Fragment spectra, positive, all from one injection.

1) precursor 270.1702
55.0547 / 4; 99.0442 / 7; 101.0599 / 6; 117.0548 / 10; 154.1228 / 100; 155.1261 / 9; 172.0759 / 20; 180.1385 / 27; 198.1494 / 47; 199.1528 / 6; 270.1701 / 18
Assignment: Ion C14H24NO4+, likely [M+H]+ of C14H23NO4; structure open. Eluted at 166 s.
Assigned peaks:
  270.1701 precursor
  198.1494 C11H20NO2+ (loss of C3H4O2)
  180.1385 C11H18NO+ (loss of C3H6O3)
  172.0759 C11H10NO+ (loss of C3H14O3)
  154.1228 C9H16NO+
  117.0548 C5H9O3+
  101.0599 C5H9O2+
  99.0442 C5H7O2+
  55.0547 C4H7+

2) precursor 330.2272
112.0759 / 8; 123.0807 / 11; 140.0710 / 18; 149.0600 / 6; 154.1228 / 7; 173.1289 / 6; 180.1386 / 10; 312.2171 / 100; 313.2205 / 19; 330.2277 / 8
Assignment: Best ion formula, uncertain: C17H32NO5+. Eluted at 155 s.
Assigned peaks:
  330.2277 precursor
  312.2171 C17H30NO4+ (loss of H2O)
  180.1386 C11H18NO+
  154.1228 C9H16NO+
  149.0600 C9H9O2+
  140.0710 C7H10NO2+
  123.0807 C8H11O+
  112.0759 C6H10NO+

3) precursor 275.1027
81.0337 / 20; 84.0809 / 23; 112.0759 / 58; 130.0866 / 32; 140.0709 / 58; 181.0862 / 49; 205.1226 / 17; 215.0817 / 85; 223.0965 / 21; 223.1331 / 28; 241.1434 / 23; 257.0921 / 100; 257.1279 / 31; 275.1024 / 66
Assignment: Ion C14H15N2O4+, likely [M+H]+ of C14H14N2O4; structure open. Eluted at 150 s.
Assigned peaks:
  275.1024 precursor
  257.0921 C14H13N2O3+ (loss of H2O)
  215.0817 C12H11N2O2+ (loss of C2H4O2)
  181.0862 C10H13O3+ (loss of C4H2N2O)
  140.0709 C7H10NO2+
  112.0759 C6H10NO+
  84.0809 C5H10N+
  81.0337 C5H5O+

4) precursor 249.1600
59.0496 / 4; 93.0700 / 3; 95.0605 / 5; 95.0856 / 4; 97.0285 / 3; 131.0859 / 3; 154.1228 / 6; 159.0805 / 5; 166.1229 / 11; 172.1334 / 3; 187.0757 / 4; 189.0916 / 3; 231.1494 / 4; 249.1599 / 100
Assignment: Best ion formula, uncertain: C14H21N2O2+. Eluted at 173 s.
Assigned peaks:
  249.1599 precursor
  231.1494 C14H19N2O+ (loss of H2O)
  189.0916 C12H13O2+ (loss of C2H8N2)
  172.1334 C9H18NO2+ (loss of C5H3N)
  166.1229 C10H16NO+ (loss of C4H5NO)
  159.0805 C11H11O+ (loss of C3H10N2O)
  154.1228 C9H16NO+ (loss of C5H5NO)
  131.0859 C10H11+
  97.0285 C5H5O2+
  95.0856 C7H11+
  95.0605 C5H7N2+
  93.0700 C7H9+
  59.0496 C3H7O+

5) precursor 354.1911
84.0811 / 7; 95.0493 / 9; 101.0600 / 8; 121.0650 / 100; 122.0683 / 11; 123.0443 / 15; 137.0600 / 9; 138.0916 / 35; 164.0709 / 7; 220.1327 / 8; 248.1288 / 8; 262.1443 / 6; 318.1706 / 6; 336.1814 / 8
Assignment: The ion is C18H28NO6+. Class: Phenols. Eluted at 141 s.
Assigned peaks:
  336.1814 C18H26NO5+ (loss of H2O)
  318.1706 C18H24NO4+ (loss of 2 H2O)
  262.1443 C15H20NO3+ (loss of C3H8O3)
  248.1288 C14H18NO3+
  220.1327 C13H18NO2+
  164.0709 C9H10NO2+
  138.0916 C8H12NO+
  137.0600 C8H9O2+
  123.0443 C7H7O2+
  121.0650 C8H9O+
  101.0600 C5H9O2+
  95.0493 C6H7O+
  84.0811 C5H10N+

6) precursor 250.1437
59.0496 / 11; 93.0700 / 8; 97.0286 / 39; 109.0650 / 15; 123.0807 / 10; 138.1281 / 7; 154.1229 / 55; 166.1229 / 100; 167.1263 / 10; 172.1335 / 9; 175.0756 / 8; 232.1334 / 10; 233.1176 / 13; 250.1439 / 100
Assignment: The ion is C14H20NO3+. Eluted at 174 s.
Assigned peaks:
  250.1439 precursor
  233.1176 C14H17O3+ (loss of NH3)
  232.1334 C14H18NO2+ (loss of H2O)
  175.0756 C11H11O2+ (loss of C3H9NO)
  166.1229 C10H16NO+ (loss of C4H4O2)
  154.1229 C9H16NO+ (loss of C5H4O2)
  138.1281 C9H16N+
  123.0807 C8H11O+
  109.0650 C7H9O+
  97.0286 C5H5O2+
  93.0700 C7H9+
  59.0496 C3H7O+

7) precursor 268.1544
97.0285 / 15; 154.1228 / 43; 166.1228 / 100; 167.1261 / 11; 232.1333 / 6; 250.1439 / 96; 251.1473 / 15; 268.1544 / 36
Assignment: The ion is C14H22NO4+. Eluted at 180 s.
Assigned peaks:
  268.1544 precursor
  250.1439 C14H20NO3+ (loss of H2O)
  232.1333 C14H18NO2+ (loss of 2 H2O)
  166.1228 C10H16NO+
  154.1228 C9H16NO+
  97.0285 C5H5O2+

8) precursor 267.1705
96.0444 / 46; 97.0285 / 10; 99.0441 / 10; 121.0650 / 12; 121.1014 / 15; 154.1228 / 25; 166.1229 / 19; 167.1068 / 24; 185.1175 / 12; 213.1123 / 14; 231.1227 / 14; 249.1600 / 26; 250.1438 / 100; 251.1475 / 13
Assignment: Best ion formula, uncertain: C14H23N2O3+. Eluted at 156 s.
Assigned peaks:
  250.1438 C14H20NO3+ (loss of NH3)
  249.1600 C14H21N2O2+ (loss of H2O)
  185.1175 C10H17O3+ (loss of C4H6N2)
  167.1068 C10H15O2+
  166.1229 C10H16NO+
  154.1228 C9H16NO+
  121.1014 C9H13+
  121.0650 C8H9O+
  99.0441 C5H7O2+
  97.0285 C5H5O2+
  96.0444 C5H6NO+

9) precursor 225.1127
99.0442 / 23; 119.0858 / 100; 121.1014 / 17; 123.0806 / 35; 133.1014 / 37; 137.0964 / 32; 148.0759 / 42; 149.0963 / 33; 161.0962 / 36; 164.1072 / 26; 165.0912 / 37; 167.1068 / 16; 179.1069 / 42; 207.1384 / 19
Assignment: The ion is C12H17O4+. Eluted at 162 s.
Assigned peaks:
  179.1069 C11H15O2+ (loss of CH2O2)
  167.1068 C10H15O2+ (loss of C2H2O2)
  165.0912 C10H13O2+ (loss of C2H4O2)
  161.0962 C11H13O+ (loss of CH2O2 + H2O)
  149.0963 C10H13O+ (loss of C2H4O3)
  137.0964 C9H13O+ (loss of C3H4O3)
  133.1014 C10H13+ (loss of C2H4O4)
  123.0806 C8H11O+
  121.1014 C9H13+
  119.0858 C9H11+
  99.0442 C5H7O2+

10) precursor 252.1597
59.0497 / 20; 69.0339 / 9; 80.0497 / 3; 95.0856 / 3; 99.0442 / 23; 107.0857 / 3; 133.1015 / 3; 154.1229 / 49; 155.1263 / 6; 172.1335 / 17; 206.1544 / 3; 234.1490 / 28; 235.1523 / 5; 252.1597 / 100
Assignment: Ion C14H22NO3+, likely [M+H]+ of C14H21NO3; structure open. Eluted at 171 s.
Assigned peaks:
  252.1597 precursor
  234.1490 C14H20NO2+ (loss of H2O)
  206.1544 C13H20NO+ (loss of CH2O2)
  172.1335 C9H18NO2+ (loss of C5H4O)
  154.1229 C9H16NO+ (loss of C5H6O2)
  133.1015 C10H13+
  107.0857 C8H11+
  99.0442 C5H7O2+
  95.0856 C7H11+
  80.0497 C5H6N+
  69.0339 C4H5O+
  59.0497 C3H7O+
Candidates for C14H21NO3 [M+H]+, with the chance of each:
  0.42 2-[1-[(pent-4-ynoylamino)methyl]cyclohexyl]acetic acid, C#CCCC(=O)NCC1(CC(=O)O)CCCCC1
  0.03 CC(=O)CCC(=O)C12CCCC1C(C(C)C)=NO2
  0.55 not listed

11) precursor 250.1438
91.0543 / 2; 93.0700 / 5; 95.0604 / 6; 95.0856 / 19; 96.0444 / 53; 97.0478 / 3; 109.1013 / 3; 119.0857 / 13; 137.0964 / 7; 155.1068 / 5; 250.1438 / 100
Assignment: The ion is C14H20NO3+. Eluted at 150 s.
Assigned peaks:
  250.1438 precursor
  155.1068 C9H15O2+ (loss of C5H5NO)
  137.0964 C9H13O+
  119.0857 C9H11+
  109.1013 C8H13+
  96.0444 C5H6NO+
  95.0856 C7H11+
  93.0700 C7H9+
  91.0543 C7H7+

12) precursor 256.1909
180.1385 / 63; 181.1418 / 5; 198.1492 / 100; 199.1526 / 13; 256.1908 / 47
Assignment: Ion C14H26NO3+, likely [M+H]+ of C14H25NO3; structure open. Eluted at 146 s.
Assigned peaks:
  256.1908 precursor
  198.1492 C11H20NO2+ (loss of C3H6O)
  180.1385 C11H18NO+ (loss of C3H8O2)
Candidates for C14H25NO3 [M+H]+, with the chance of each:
  0.19 CC(=O)CC(C)NCC1(CC(=O)O)CCCCC1 (in silico)
  0.81 not listed

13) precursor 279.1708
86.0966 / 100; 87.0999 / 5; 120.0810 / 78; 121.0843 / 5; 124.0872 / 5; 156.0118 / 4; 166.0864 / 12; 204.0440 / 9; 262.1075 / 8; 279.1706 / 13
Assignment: [M+H]+ of C15H22N2O3. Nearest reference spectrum H-Leu-Phe-OH, CC(C)CC(N)C(=O)NC(Cc1ccccc1)C(=O)O; the fit is partial, so an isomer is as likely. Belongs to Carboxylic acids and derivatives. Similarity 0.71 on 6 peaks. Eluted at 159 s.
Assigned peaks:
  279.1706 precursor
  166.0864 C9H12NO2+
  120.0810 C8H10N+
  86.0966 C5H12N+

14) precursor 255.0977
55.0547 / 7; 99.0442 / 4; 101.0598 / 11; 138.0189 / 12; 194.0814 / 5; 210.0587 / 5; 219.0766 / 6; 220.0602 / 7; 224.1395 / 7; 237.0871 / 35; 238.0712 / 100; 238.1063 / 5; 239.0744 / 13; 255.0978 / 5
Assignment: The ion is C11H15N2O5+. Eluted at 139 s.
Assigned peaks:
  255.0978 precursor
  238.0712 C11H12NO5+ (loss of NH3)
  237.0871 C11H13N2O4+ (loss of H2O)
  220.0602 C11H10NO4+ (loss of H2O + NH3)
  219.0766 C11H11N2O3+ (loss of 2 H2O)
  194.0814 C10H12NO3+ (loss of CH3NO2)
  138.0189 C6H4NO3+
  101.0598 C5H9O2+
  99.0442 C5H7O2+
  55.0547 C4H7+

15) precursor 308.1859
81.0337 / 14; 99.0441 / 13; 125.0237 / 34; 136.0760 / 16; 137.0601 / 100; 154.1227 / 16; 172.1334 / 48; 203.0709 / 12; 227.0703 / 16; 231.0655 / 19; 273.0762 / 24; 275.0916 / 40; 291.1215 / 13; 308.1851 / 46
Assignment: The ion is C17H26NO4+. Eluted at 166 s.
Assigned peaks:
  308.1851 precursor
  172.1334 C9H18NO2+
  154.1227 C9H16NO+
  137.0601 C8H9O2+
  136.0760 C8H10NO+
  125.0237 C6H5O3+
  99.0441 C5H7O2+
  81.0337 C5H5O+
Candidates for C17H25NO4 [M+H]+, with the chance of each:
  0.07 Ibopamine, CNCCc1ccc(OC(=O)C(C)C)c(OC(=O)C(C)C)c1
  0.06 COc1cc(CNC(=O)CCCCC=CC(C)O)ccc1O
  0.87 not listed

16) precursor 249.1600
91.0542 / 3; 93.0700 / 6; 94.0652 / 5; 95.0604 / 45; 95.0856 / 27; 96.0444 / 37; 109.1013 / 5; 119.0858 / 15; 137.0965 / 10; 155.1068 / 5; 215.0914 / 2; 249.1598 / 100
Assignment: Ion C14H21N2O2+, likely [M+H]+ of C14H20N2O2; structure open. Eluted at 152 s.
Assigned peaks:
  249.1598 precursor
  155.1068 C9H15O2+ (loss of C5H6N2)
  137.0965 C9H13O+
  119.0858 C9H11+
  109.1013 C8H13+
  96.0444 C5H6NO+
  95.0856 C7H11+
  95.0604 C5H7N2+
  94.0652 C6H8N+
  93.0700 C7H9+
  91.0542 C7H7+

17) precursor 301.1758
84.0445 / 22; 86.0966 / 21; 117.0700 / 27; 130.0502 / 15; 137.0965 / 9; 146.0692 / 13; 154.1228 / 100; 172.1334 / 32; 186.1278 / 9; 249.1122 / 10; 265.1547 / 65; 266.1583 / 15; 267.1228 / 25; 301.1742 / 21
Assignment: Ion C14H25N2O5+, likely [M+H]+ of C14H24N2O5; structure open. Class: Carboxylic acids and derivatives. Eluted at 145 s.
Assigned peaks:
  301.1742 precursor
  265.1547 C14H21N2O3+ (loss of 2 H2O)
  186.1278 C13H16N+
  172.1334 C9H18NO2+
  154.1228 C9H16NO+
  137.0965 C9H13O+
  130.0502 C5H8NO3+
  117.0700 C9H9+
  86.0966 C5H12N+
  84.0445 C4H6NO+
Candidates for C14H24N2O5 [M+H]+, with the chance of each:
  0.29 NC(CCC(=O)O)C(=O)NCC1(CC(=O)O)CCCCC1
  0.13 NC(CCC(=O)NCC1(CC(=O)O)CCCCC1)C(=O)O (in silico)
  0.58 not listed

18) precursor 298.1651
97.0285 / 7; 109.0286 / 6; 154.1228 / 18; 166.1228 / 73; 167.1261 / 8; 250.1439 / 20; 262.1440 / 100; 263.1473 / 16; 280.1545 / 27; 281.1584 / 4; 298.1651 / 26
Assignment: The ion is C15H24NO5+. Eluted at 163 s.
Assigned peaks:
  298.1651 precursor
  280.1545 C15H22NO4+ (loss of H2O)
  262.1440 C15H20NO3+ (loss of 2 H2O)
  250.1439 C14H20NO3+ (loss of CH4O2)
  166.1228 C10H16NO+
  154.1228 C9H16NO+
  109.0286 C6H5O2+
  97.0285 C5H5O2+

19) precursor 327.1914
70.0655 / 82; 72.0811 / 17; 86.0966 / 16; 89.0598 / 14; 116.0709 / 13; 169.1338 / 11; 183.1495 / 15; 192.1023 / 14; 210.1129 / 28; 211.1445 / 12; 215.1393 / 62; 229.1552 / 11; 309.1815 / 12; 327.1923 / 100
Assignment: Ion C16H27N2O5+, likely [M+H]+ of C16H26N2O5; structure open. Class: Carboxylic acids and derivatives. Eluted at 140 s.
Assigned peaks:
  327.1923 precursor
  309.1815 C16H25N2O4+ (loss of H2O)
  229.1552 C11H21N2O3+ (loss of C5H6O2)
  215.1393 C10H19N2O3+
  211.1445 C11H19N2O2+
  210.1129 C11H16NO3+
  192.1023 C11H14NO2+
  183.1495 C10H19N2O+
  169.1338 C9H17N2O+
  116.0709 C5H10NO2+
  89.0598 C4H9O2+
  86.0966 C5H12N+
  72.0811 C4H10N+
  70.0655 C4H8N+

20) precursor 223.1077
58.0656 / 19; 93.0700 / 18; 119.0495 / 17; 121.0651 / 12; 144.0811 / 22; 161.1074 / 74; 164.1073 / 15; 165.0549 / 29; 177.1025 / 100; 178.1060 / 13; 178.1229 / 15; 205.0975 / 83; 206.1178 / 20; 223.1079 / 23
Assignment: Ion C11H15N2O3+, likely [M+H]+ of C11H14N2O3; structure open. Eluted at 140 s.
Assigned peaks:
  223.1079 precursor
  205.0975 C11H13N2O2+ (loss of H2O)
  177.1025 C10H13N2O+ (loss of CH2O2)
  165.0549 C9H9O3+ (loss of C2H6N2)
  164.1073 C10H14NO+ (loss of CHNO2)
  161.1074 C10H13N2+ (loss of CH2O3)
  144.0811 C10H10N+ (loss of CH5NO3)
  121.0651 C8H9O+
  119.0495 C8H7O+
  93.0700 C7H9+
  58.0656 C3H8N+

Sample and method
Species: Homo sapiens
Instrument: Q Exactive
Study design: Untargeted LC-MS metabolomics of human stool samples from an Alzheimer's disease research center cohort.
Sample metadata: material: stool
Dataset: U19 Stanford ADRC Samples
